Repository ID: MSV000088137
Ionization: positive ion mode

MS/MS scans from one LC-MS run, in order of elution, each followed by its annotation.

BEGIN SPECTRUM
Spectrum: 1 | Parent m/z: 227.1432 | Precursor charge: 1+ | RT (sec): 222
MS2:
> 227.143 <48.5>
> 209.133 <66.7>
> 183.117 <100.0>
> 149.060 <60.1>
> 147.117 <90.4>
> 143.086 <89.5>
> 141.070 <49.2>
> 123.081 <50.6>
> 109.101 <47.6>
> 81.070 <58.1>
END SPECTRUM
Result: Tentative composition C16H19O+.
Assigned peaks: 81.070 = C6H9+ (C10H10O lost); 109.101 = C8H13+ (C8H6O lost); 123.081 = C8H11O+ (C8H8 lost); 141.070 = C11H9+ (C5H10O lost); 143.086 = C11H11+ (C5H8O lost); 147.117 = C11H15+ (C5H4O lost); 183.117 = C14H15+ (C2H4O lost); 209.133 = C16H17+ (H2O lost); 227.143 = C16H19O+ (precursor)

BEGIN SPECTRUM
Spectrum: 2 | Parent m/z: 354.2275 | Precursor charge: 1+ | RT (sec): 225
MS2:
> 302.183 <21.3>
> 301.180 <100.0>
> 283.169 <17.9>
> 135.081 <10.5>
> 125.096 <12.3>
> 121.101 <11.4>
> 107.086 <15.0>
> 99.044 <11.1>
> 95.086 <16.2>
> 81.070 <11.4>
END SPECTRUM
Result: Ion C19H32NO5+, likely [M+NH4]+ of C19H28O5; structure open.
Assigned peaks: 81.070 = C6H9+; 95.086 = C7H11+; 99.044 = C5H7O2+; 107.086 = C8H11+; 121.101 = C9H13+; 125.096 = C8H13O+; 135.081 = C9H11O+; 283.169 = C19H23O2+ (H9NO3 lost); 301.180 = C19H25O3+ (2 H2O + NH3 lost)

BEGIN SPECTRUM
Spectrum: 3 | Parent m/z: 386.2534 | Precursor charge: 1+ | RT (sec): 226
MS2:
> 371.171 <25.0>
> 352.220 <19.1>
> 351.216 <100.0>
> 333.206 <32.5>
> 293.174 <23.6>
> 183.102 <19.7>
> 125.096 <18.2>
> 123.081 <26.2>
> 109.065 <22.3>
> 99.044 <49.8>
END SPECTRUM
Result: Ion C20H36NO6+, likely [M+NH4]+ of C20H32O6; structure open.
Assigned peaks: 99.044 = C5H7O2+; 109.065 = C7H9O+; 123.081 = C8H11O+; 125.096 = C8H13O+; 183.102 = C10H15O3+; 293.174 = C17H25O4+ (C3H11NO2 lost); 333.206 = C20H29O4+ (2 H2O + NH3 lost); 351.216 = C20H31O5+ (H2O + NH3 lost)

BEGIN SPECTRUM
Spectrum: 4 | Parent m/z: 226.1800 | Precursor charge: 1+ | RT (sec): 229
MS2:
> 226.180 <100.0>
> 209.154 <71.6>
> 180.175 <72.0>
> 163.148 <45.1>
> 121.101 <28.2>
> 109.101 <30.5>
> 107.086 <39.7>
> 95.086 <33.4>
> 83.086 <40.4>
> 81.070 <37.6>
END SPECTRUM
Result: The ion is C13H24NO2+.
Assigned peaks: 81.070 = C6H9+ (C7H15NO2 lost); 83.086 = C6H11+ (C7H13NO2 lost); 95.086 = C7H11+ (C6H13NO2 lost); 107.086 = C8H11+ (C5H13NO2 lost); 109.101 = C8H13+ (C5H11NO2 lost); 121.101 = C9H13+ (C4H11NO2 lost); 163.148 = C12H19+ (CH5NO2 lost); 180.175 = C12H22N+ (CH2O2 lost); 209.154 = C13H21O2+ (NH3 lost); 226.180 = C13H24NO2+ (precursor)

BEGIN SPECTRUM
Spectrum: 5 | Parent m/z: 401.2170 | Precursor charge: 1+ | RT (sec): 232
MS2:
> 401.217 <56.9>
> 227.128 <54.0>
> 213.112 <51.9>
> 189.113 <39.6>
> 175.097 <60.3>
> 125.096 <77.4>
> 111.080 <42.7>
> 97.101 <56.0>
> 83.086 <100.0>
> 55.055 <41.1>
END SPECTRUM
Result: Tentative composition C20H33O8+.
Assigned peaks: 55.055 = C4H7+; 83.086 = C6H11+; 97.101 = C7H13+; 111.080 = C7H11O+; 125.096 = C8H13O+; 175.097 = C8H15O4+; 189.113 = C9H17O4+; 213.112 = C11H17O4+ (C9H16O4 lost); 227.128 = C12H19O4+ (C8H14O4 lost); 401.217 = C20H33O8+ (precursor)

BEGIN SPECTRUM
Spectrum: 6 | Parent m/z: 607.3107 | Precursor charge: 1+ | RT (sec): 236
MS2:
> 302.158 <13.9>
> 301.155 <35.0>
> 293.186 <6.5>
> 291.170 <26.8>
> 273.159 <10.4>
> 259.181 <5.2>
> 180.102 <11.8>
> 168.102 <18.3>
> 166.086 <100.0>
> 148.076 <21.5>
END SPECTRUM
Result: Ion C33H43N4O7+, likely [M+H]+ of C33H42N4O7; structure open. Class: Tetrapyrroles and derivatives.
Assigned peaks: 148.076 = C9H10NO+; 166.086 = C9H12NO2+; 168.102 = C9H14NO2+; 180.102 = C10H14NO2+; 259.181 = C16H23N2O+; 273.159 = C16H21N2O2+; 291.170 = C16H23N2O3+; 293.186 = C16H25N2O3+; 301.155 = C17H21N2O3+

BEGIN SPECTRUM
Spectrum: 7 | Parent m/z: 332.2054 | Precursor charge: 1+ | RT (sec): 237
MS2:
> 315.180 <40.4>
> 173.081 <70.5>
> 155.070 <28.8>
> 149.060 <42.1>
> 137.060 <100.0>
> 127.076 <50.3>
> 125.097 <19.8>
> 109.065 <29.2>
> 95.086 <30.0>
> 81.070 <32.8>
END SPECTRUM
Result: Ion C16H30NO6+, likely [M+NH4]+ of C16H26O6; structure open.
Assigned peaks: 81.070 = C6H9+; 95.086 = C7H11+; 109.065 = C7H9O+; 125.097 = C8H13O+; 127.076 = C7H11O2+; 137.060 = C8H9O2+ (C8H21NO4 lost); 149.060 = C9H9O2+ (C7H21NO4 lost); 155.070 = C8H11O3+ (C8H19NO3 lost); 173.081 = C8H13O4+ (C8H17NO2 lost); 315.180 = C16H27O6+ (NH3 lost)

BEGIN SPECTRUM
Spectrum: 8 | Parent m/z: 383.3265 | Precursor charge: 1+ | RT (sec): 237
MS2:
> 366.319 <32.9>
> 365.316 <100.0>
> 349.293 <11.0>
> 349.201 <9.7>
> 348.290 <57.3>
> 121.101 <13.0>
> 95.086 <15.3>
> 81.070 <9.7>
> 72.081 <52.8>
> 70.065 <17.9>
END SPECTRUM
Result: Ion C22H43N2O3+, likely [M+H]+ of C22H42N2O3; structure open.
Assigned peaks: 70.065 = C4H8N+; 72.081 = C4H10N+; 81.070 = C6H9+; 95.086 = C7H11+; 121.101 = C9H13+; 348.290 = C22H38NO2+ (H2O + NH3 lost); 365.316 = C22H41N2O2+ (H2O lost)

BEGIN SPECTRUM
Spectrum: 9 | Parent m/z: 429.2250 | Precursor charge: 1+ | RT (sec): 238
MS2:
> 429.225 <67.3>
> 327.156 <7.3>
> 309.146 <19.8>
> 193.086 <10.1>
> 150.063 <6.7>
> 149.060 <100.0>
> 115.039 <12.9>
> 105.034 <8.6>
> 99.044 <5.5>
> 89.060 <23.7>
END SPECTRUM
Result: Ion C23H34NaO6+, likely [M+Na]+ of C23H34O6; structure open. This ion alone may not settle the call.
Assigned peaks: 99.044 = C5H7O2+; 105.034 = C7H5O+; 115.039 = C5H7O3+; 149.060 = C9H9O2+; 193.086 = C11H13O3+; 309.146 = C18H22NaO3+ (C5H12O3 lost); 327.156 = C18H24NaO4+ (C5H10O2 lost); 429.225 = C23H34NaO6+ (precursor)

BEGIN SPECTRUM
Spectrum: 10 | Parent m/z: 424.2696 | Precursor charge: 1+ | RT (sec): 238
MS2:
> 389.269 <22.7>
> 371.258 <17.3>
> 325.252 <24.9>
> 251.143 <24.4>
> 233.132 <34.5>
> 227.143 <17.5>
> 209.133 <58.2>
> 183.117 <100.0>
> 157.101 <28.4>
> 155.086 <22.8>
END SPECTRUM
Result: Ion C23H38NO6+, likely [M+NH4]+ of C23H34O6; structure open.
Assigned peaks: 155.086 = C12H11+; 157.101 = C12H13+; 183.117 = C14H15+; 209.133 = C16H17+; 227.143 = C16H19O+ (C7H19NO5 lost); 233.132 = C18H17+ (C5H21NO6 lost)
Candidates for C23H34O6 [M+NH4]+, with the chance of each: pravastatin lactone, CCC(C)C(=O)OC1CC(O)C=C2C=CC(C)C(CCC3CC(O)CC(=O)O3)C21, p=0.11; CC(C)CC(=O)OC1CC(O)C=C2C=CC(C)C(CCC3CC(O)CC(=O)O3)C21, p=0.06; CCC(C)C(=O)OC1CC(O)C=C2C=CC(C)C(CCC(O)CC=CC(=O)O)C21, p=0.03; CCC(C)C(=O)OC1CC=CC2=CC(O)C(C)C(CCC3CC(O)CC(=O)O3)C21, p=0.03; something else, p=0.77

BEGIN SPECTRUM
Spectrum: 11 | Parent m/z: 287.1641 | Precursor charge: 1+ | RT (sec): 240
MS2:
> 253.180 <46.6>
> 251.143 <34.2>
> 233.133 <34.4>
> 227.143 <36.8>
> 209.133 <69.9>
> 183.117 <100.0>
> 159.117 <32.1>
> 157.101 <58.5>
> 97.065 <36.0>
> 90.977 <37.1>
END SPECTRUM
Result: The ion is C18H23O3+.
Assigned peaks: 97.065 = C6H9O+ (C12H14O2 lost); 157.101 = C12H13+ (C6H10O3 lost); 159.117 = C12H15+ (C6H8O3 lost); 183.117 = C14H15+ (C4H8O3 lost); 209.133 = C16H17+ (C2H6O3 lost); 227.143 = C16H19O+ (C2H4O2 lost); 233.133 = C18H17+ (3 H2O lost); 251.143 = C18H19O+ (2 H2O lost)

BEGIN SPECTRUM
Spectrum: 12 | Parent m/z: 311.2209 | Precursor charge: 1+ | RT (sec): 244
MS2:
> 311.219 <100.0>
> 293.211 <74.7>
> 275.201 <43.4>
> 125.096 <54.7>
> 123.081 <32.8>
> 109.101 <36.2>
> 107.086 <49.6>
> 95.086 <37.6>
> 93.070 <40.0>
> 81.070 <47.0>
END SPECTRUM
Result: No confident match or formula.

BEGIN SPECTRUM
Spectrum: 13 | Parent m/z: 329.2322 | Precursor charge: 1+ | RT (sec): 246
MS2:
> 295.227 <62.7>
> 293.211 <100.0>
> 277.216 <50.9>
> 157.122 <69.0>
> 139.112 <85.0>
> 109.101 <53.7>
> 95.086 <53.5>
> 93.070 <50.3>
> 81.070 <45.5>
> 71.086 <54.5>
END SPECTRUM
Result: Level 3: related to FA 18:3;O, with +H2O2 (+34.0055 Da). So [M+H]+ of C18H32O5. The scaffold is a hypothesis.
Assigned peaks: 71.086 = C5H11+; 81.070 = C6H9+; 93.070 = C7H9+; 95.086 = C7H11+; 109.101 = C8H13+; 157.122 = C9H17O2+ (C9H16O3 lost)

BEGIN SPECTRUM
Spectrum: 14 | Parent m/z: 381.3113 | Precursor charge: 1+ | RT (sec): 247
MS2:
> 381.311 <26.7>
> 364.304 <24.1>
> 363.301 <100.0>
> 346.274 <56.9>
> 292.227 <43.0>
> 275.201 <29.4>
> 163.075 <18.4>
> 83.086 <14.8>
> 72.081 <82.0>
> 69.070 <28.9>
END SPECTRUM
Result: Ion C22H41N2O3+, likely [M+H]+ of C22H40N2O3; structure open.
Assigned peaks: 69.070 = C5H9+; 72.081 = C4H10N+; 83.086 = C6H11+; 163.075 = C10H11O2+; 292.227 = C18H30NO2+ (C4H11NO lost); 346.274 = C22H36NO2+ (H2O + NH3 lost); 363.301 = C22H39N2O2+ (H2O lost); 381.311 = C22H41N2O3+ (precursor)

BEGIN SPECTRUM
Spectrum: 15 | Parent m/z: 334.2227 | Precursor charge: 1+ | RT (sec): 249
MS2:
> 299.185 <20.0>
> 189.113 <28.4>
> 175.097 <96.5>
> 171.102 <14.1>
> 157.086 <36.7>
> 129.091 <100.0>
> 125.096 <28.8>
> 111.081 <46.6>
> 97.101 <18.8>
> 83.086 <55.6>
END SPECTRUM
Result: Ion C16H32NO6+, likely [M+NH4]+ of C16H28O6; structure open.
Assigned peaks: 83.086 = C6H11+; 97.101 = C7H13+; 111.081 = C7H11O+; 125.096 = C8H13O+; 129.091 = C7H13O2+; 157.086 = C8H13O3+ (C8H19NO3 lost); 171.102 = C9H15O3+ (C7H17NO3 lost); 175.097 = C8H15O4+ (C8H17NO2 lost); 189.113 = C9H17O4+ (C7H15NO2 lost); 299.185 = C16H27O5+ (H2O + NH3 lost)

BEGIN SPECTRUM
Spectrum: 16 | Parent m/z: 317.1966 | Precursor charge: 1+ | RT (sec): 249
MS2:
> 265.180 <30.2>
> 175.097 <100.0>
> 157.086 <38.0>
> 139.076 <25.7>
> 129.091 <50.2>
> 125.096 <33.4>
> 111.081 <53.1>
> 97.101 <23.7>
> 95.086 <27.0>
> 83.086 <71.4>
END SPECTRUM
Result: Ion C16H29O6+, likely [M+H]+ of C16H28O6; structure open.
Assigned peaks: 83.086 = C6H11+; 95.086 = C7H11+; 97.101 = C7H13+; 111.081 = C7H11O+; 125.096 = C8H13O+ (C8H16O5 lost); 129.091 = C7H13O2+ (C9H16O4 lost); 139.076 = C8H11O2+ (C8H18O4 lost); 157.086 = C8H13O3+ (C8H16O3 lost); 175.097 = C8H15O4+ (C8H14O2 lost)
Candidates for C16H28O6 [M+H]+, with the chance of each: O=C(O)CCCCCCCOC(=O)CCCCCCC(=O)O (in silico), p=0.14; CCC(CCCC(=O)O)COC(=O)CCCCCCC(=O)O (in silico), p=0.04; something else, p=0.82

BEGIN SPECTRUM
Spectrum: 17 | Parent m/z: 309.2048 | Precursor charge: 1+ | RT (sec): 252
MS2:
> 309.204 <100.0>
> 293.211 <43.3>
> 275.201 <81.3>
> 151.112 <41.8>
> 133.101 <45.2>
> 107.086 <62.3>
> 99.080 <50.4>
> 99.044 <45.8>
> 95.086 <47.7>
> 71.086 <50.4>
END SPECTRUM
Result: No confident match or formula.

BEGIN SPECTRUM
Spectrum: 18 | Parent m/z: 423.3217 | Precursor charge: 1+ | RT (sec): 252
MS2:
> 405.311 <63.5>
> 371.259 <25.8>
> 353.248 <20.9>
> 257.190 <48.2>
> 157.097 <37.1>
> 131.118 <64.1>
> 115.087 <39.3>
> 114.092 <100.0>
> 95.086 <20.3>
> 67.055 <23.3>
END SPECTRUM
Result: Ion C24H43N2O4+, likely [M+H]+ of C24H42N2O4; structure open.
Assigned peaks: 67.055 = C5H7+; 95.086 = C7H11+; 114.092 = C6H12NO+; 115.087 = C5H11N2O+; 131.118 = C6H15N2O+; 157.097 = C7H13N2O2+; 405.311 = C24H41N2O3+ (H2O lost)

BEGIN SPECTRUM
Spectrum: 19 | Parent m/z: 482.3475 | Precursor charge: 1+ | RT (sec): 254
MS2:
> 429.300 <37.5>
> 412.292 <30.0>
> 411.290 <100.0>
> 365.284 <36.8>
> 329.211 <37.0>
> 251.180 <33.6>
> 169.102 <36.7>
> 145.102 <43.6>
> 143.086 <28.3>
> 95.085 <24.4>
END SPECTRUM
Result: Ion C27H48NO6+, likely [M+NH4]+ of C27H44O6; structure open.
Assigned peaks: 95.085 = C7H11+; 143.086 = C11H11+; 145.102 = C11H13+; 169.102 = C13H13+; 251.180 = C19H23+; 365.284 = C26H37O+ (CH11NO5 lost); 411.290 = C27H39O3+ (H9NO3 lost); 429.300 = C27H41O4+ (2 H2O + NH3 lost)
Candidates for C27H44O6 [M+NH4]+, with the chance of each: Ecdysone, CC(C(O)CCC(C)(C)O)C1CCC2(O)C3=CC(=O)C4CC(O)C(O)CC4(C)C3CCC12C, p=0.15; Ponasterone A, CC(C)CCC(O)C(C)(O)C1CCC2(O)C3=CC(=O)C4CC(O)C(O)CC4(C)C3CCC12C, p=0.08; CC(=CCCC(C)C1CCC2C3C(O)CC4CC(O)CC(O)C4(C)C3CC(O)C12C)C(=O)O, p=0.03; something else, p=0.74

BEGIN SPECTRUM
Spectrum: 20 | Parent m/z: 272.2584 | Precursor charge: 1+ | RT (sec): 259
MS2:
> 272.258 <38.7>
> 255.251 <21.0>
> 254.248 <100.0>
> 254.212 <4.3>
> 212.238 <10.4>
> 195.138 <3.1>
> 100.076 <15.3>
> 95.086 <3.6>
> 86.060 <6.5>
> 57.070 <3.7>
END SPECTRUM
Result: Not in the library, but it fragments like N-(10-hydroxy-10-methylundecyl)acetamide (CC(=O)NCCCCCCCCCC(C)(C)O) offset by +28.0313 = +C2H4. Ion C16H34NO2+, neutral C16H33NO2. The scaffold is a hypothesis.
Assigned peaks: 57.070 = C4H9+; 100.076 = C5H10NO+ (C11H24O lost); 212.238 = C14H30N+ (C2H4O2 lost); 254.248 = C16H32NO+ (H2O lost); 272.258 = C16H34NO2+ (precursor)

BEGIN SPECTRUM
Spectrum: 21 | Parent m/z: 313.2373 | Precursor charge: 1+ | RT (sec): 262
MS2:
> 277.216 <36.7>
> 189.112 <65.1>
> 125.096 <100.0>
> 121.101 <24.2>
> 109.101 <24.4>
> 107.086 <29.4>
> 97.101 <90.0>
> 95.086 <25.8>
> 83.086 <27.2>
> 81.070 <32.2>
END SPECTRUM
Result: Ion C18H33O4+, likely [M+H]+ of C18H32O4; structure open.
Assigned peaks: 81.070 = C6H9+; 83.086 = C6H11+; 95.086 = C7H11+; 97.101 = C7H13+; 107.086 = C8H11+; 109.101 = C8H13+; 121.101 = C9H13+ (C9H20O4 lost); 125.096 = C8H13O+ (C10H20O3 lost); 189.112 = C9H17O4+ (C9H16 lost); 277.216 = C18H29O2+ (2 H2O lost)

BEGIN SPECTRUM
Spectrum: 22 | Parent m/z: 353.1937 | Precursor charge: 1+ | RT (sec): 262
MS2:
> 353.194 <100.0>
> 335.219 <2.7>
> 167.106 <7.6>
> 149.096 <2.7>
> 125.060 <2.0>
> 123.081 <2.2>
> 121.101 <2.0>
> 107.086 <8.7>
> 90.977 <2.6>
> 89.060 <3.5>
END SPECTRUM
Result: Ion C17H30NaO6+, likely [M+Na]+ of C17H30O6; structure open. This ion alone may not settle the call.
Assigned peaks: 89.060 = C4H9O2+; 107.086 = C8H11+; 121.101 = C9H13+; 123.081 = C8H11O+; 125.060 = C7H9O2+; 149.096 = C10H13O+; 167.106 = C10H15O2+ (C7H15NaO4 lost); 353.194 = C17H30NaO6+ (precursor)

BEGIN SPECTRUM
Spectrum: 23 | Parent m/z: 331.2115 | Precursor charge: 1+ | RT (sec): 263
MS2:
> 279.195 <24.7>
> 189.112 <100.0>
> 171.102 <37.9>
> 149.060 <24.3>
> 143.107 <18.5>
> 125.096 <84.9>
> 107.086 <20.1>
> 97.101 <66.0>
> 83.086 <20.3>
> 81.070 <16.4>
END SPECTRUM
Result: Ion C17H31O6+, likely [M+H]+ of C17H30O6; structure open.
Assigned peaks: 81.070 = C6H9+; 83.086 = C6H11+; 97.101 = C7H13+; 107.086 = C8H11+; 125.096 = C8H13O+; 143.107 = C8H15O2+ (C9H16O4 lost); 149.060 = C9H9O2+ (C8H22O4 lost); 171.102 = C9H15O3+ (C8H16O3 lost); 189.112 = C9H17O4+ (C8H14O2 lost)
Candidates for C17H30O6 [M+H]+, with the chance of each: O=C(O)CCCCCCCOC(=O)CCCCCCCC(=O)O (in silico), p=0.10; something else, p=0.90

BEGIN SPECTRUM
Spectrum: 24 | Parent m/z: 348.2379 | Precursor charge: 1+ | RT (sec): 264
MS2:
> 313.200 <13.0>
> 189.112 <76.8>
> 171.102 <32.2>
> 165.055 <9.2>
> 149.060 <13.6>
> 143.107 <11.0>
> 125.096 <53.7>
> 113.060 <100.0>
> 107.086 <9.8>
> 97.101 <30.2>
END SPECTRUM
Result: Ion C17H34NO6+, likely [M+NH4]+ of C17H30O6; structure open.
Assigned peaks: 97.101 = C7H13+; 107.086 = C8H11+; 113.060 = C6H9O2+; 125.096 = C8H13O+; 143.107 = C8H15O2+; 149.060 = C9H9O2+ (C8H25NO4 lost); 165.055 = C9H9O3+ (C8H25NO3 lost); 171.102 = C9H15O3+ (C8H19NO3 lost); 189.112 = C9H17O4+ (C8H17NO2 lost); 313.200 = C17H29O5+ (H2O + NH3 lost)

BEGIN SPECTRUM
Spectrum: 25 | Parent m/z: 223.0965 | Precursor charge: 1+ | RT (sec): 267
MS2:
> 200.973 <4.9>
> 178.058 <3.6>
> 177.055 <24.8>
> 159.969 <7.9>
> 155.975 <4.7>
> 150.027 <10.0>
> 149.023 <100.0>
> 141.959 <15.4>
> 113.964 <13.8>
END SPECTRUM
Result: Diethyl phthalate, CCOC(=O)c1ccccc1C(=O)OCC; C12H14O4, [M+H]+. No standard was run. Class: Benzene and substituted derivatives.
Assigned peaks: 149.023 = C8H5O3+ (C4H10O lost); 177.055 = C10H9O3+ (C2H6O lost)
Candidates for C12H14O4 [M+H]+, with the chance of each: Diethyl phthalate, CCOC(=O)c1ccccc1C(=O)OCC, p=0.95; something else, p=0.05

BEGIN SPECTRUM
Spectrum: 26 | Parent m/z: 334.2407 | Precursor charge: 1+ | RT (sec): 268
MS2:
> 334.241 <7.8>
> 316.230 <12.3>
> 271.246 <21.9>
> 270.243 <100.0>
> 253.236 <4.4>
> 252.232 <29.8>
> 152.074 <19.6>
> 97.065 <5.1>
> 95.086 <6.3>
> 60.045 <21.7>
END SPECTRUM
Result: Ion C17H36NO3S+, likely [M+H]+ of C17H35NO3S; structure open.
Assigned peaks: 60.045 = C2H6NO+; 95.086 = C7H11+; 97.065 = C6H9O+; 152.074 = C5H14NO2S+ (C12H22O lost); 252.232 = C16H30NO+ (CH6O2S lost); 270.243 = C16H32NO2+ (CH4OS lost); 316.230 = C17H34NO2S+ (H2O lost); 334.241 = C17H36NO3S+ (precursor)
Candidates for C17H35NO3S [M+H]+, with the chance of each: CCCCCCCCCCCC(=O)NC(CO)CCS(C)=O (in silico), p=0.19; something else, p=0.81

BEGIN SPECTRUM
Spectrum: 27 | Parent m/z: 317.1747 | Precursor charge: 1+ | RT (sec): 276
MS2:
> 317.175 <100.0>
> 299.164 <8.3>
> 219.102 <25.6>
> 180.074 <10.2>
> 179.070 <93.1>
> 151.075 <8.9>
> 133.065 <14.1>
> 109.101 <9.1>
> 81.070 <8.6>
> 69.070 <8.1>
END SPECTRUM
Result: The ion is C19H25O4+.
Assigned peaks: 69.070 = C5H9+; 81.070 = C6H9+; 109.101 = C8H13+; 133.065 = C9H9O+ (C10H16O3 lost); 151.075 = C9H11O2+ (C10H14O2 lost); 179.070 = C10H11O3+ (C9H14O lost); 219.102 = C13H15O3+ (C6H10O lost); 299.164 = C19H23O3+ (H2O lost); 317.175 = C19H25O4+ (precursor)

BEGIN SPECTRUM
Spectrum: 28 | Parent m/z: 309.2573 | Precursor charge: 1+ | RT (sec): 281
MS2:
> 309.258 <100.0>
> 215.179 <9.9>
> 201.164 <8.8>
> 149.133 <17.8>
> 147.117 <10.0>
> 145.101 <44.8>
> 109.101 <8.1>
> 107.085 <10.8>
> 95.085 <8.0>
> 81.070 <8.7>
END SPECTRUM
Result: The ion is C23H33+. Possibly formed in the source.
Assigned peaks: 81.070 = C6H9+; 95.085 = C7H11+; 107.085 = C8H11+; 109.101 = C8H13+; 145.101 = C11H13+ (C12H20 lost); 147.117 = C11H15+ (C12H18 lost); 149.133 = C11H17+ (C12H16 lost); 201.164 = C15H21+ (C8H12 lost); 215.179 = C16H23+ (C7H10 lost); 309.258 = C23H33+ (precursor)

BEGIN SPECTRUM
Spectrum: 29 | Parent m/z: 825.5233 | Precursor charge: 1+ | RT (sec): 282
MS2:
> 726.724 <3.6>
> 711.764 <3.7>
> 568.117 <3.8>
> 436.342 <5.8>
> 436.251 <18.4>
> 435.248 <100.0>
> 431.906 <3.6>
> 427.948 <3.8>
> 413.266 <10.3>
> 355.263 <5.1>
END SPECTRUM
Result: No confident match or formula.

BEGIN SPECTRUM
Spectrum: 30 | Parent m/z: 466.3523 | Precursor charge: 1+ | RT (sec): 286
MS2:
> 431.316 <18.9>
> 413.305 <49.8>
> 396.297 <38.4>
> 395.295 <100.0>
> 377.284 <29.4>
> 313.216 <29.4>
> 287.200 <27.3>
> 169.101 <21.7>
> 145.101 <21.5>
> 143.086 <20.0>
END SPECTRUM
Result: Ion C27H48NO5+, likely [M+NH4]+ of C27H44O5; structure open.
Assigned peaks: 143.086 = C11H11+; 145.101 = C11H13+; 169.101 = C13H13+; 377.284 = C27H37O+ (H11NO4 lost); 395.295 = C27H39O2+ (H9NO3 lost); 413.305 = C27H41O3+ (2 H2O + NH3 lost); 431.316 = C27H43O4+ (H2O + NH3 lost)
Candidates for C27H44O5 [M+NH4]+, with the chance of each: 3alpha,12alpha-Dihydroxy-7-oxo-5beta-cholestan-26-oic acid, CC(CCCC(C)C1CCC2C3C(=O)CC4CC(O)CCC4(C)C3CC(O)C12C)C(=O)O, p=0.15; CC1(C)CCC(C(C)(O)C2CCC3(O)C4=CCC5CC(O)C(O)CC5(C)C4CCC23C)O1, p=0.04; something else, p=0.81

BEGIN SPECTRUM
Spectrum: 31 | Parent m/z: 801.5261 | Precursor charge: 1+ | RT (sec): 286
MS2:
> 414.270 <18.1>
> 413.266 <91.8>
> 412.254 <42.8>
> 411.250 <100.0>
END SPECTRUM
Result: No annotation.

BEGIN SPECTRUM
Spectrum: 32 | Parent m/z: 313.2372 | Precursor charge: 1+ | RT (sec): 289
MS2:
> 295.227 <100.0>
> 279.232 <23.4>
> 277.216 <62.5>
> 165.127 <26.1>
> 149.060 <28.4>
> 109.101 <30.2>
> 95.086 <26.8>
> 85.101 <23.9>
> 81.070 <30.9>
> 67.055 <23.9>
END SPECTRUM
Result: The ion is C18H33O4+.
Assigned peaks: 67.055 = C5H7+; 81.070 = C6H9+; 85.101 = C6H13+; 95.086 = C7H11+; 109.101 = C8H13+; 149.060 = C9H9O2+ (C9H24O2 lost); 165.127 = C11H17O+ (C7H16O3 lost); 277.216 = C18H29O2+ (2 H2O lost); 295.227 = C18H31O3+ (H2O lost)

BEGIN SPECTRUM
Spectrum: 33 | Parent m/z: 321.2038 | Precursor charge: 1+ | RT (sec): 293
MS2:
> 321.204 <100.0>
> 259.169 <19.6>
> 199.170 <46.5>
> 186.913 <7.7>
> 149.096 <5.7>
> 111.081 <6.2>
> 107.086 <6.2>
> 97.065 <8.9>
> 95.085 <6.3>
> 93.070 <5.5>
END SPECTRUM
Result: Ion C17H30NaO4+, likely [M+Na]+ of C17H30O4; structure open. This ion alone may not settle the call.
Assigned peaks: 93.070 = C7H9+; 95.085 = C7H11+; 97.065 = C6H9O+; 107.086 = C8H11+; 111.081 = C7H11O+; 149.096 = C10H13O+ (C7H17NaO3 lost); 199.170 = C12H23O2+ (C5H7NaO2 lost); 321.204 = C17H30NaO4+ (precursor)

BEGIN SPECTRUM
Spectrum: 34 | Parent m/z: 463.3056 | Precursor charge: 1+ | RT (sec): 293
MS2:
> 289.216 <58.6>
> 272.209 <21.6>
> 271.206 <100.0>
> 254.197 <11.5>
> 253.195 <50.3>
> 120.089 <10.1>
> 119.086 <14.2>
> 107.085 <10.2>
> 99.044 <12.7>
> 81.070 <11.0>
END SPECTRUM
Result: Ion C27H43O6+, likely [M+H]+ of C27H42O6; structure open.
Assigned peaks: 81.070 = C6H9+; 99.044 = C5H7O2+; 107.085 = C8H11+; 119.086 = C9H11+; 253.195 = C19H25+; 271.206 = C19H27O+ (C8H16O5 lost); 289.216 = C19H29O2+ (C8H14O4 lost)

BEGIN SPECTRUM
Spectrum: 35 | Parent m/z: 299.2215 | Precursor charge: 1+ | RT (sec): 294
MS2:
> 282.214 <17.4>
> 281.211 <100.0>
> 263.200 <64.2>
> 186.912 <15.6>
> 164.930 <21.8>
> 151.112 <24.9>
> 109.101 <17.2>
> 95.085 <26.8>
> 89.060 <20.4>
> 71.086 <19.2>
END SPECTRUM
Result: Ion C17H31O4+, likely [M+H]+ of C17H30O4; structure open.
Assigned peaks: 71.086 = C5H11+; 95.085 = C7H11+; 109.101 = C8H13+ (C9H18O4 lost); 151.112 = C10H15O+ (C7H16O3 lost); 263.200 = C17H27O2+ (2 H2O lost); 281.211 = C17H29O3+ (H2O lost)

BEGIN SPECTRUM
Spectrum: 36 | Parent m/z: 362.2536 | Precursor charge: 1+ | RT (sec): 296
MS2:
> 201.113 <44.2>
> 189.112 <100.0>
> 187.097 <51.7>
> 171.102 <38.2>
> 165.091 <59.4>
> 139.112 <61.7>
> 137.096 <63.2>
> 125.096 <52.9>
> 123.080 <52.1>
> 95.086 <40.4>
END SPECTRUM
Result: Ion C18H36NO6+, likely [M+NH4]+ of C18H32O6; structure open.
Assigned peaks: 95.086 = C7H11+; 123.080 = C8H11O+; 125.096 = C8H13O+; 137.096 = C9H13O+; 139.112 = C9H15O+; 165.091 = C10H13O2+ (C8H23NO4 lost); 171.102 = C9H15O3+ (C9H21NO3 lost); 187.097 = C9H15O4+ (C9H21NO2 lost); 189.112 = C9H17O4+ (C9H19NO2 lost); 201.113 = C10H17O4+ (C8H19NO2 lost)

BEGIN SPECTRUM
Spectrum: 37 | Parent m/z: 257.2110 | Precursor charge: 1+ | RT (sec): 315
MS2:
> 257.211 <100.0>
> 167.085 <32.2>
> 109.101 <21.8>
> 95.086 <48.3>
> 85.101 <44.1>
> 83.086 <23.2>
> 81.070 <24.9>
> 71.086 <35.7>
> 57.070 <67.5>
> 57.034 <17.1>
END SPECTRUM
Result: The ion is C15H29O3+.
Assigned peaks: 57.034 = C3H5O+; 57.070 = C4H9+; 71.086 = C5H11+ (C10H18O3 lost); 81.070 = C6H9+ (C9H20O3 lost); 83.086 = C6H11+ (C9H18O3 lost); 85.101 = C6H13+ (C9H16O3 lost); 95.086 = C7H11+ (C8H18O3 lost); 109.101 = C8H13+ (C7H16O3 lost); 257.211 = C15H29O3+ (precursor)

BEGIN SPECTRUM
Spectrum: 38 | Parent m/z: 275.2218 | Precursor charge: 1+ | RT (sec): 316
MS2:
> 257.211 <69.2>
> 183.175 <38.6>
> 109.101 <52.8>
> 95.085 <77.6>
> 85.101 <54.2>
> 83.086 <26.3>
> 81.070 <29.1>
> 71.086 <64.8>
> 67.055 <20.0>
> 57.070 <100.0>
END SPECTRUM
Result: Lipid MG 12:0 (C15H30O4, [M+H]+); chains and positions are not fixed.
Assigned peaks: 57.070 = C4H9+; 67.055 = C5H7+; 71.086 = C5H11+; 81.070 = C6H9+ (C9H22O4 lost); 83.086 = C6H11+ (C9H20O4 lost); 85.101 = C6H13+ (C9H18O4 lost); 95.085 = C7H11+ (C8H20O4 lost); 109.101 = C8H13+ (C7H18O4 lost); 183.175 = C12H23O+ (C3H8O3 lost); 257.211 = C15H29O3+ (H2O lost)
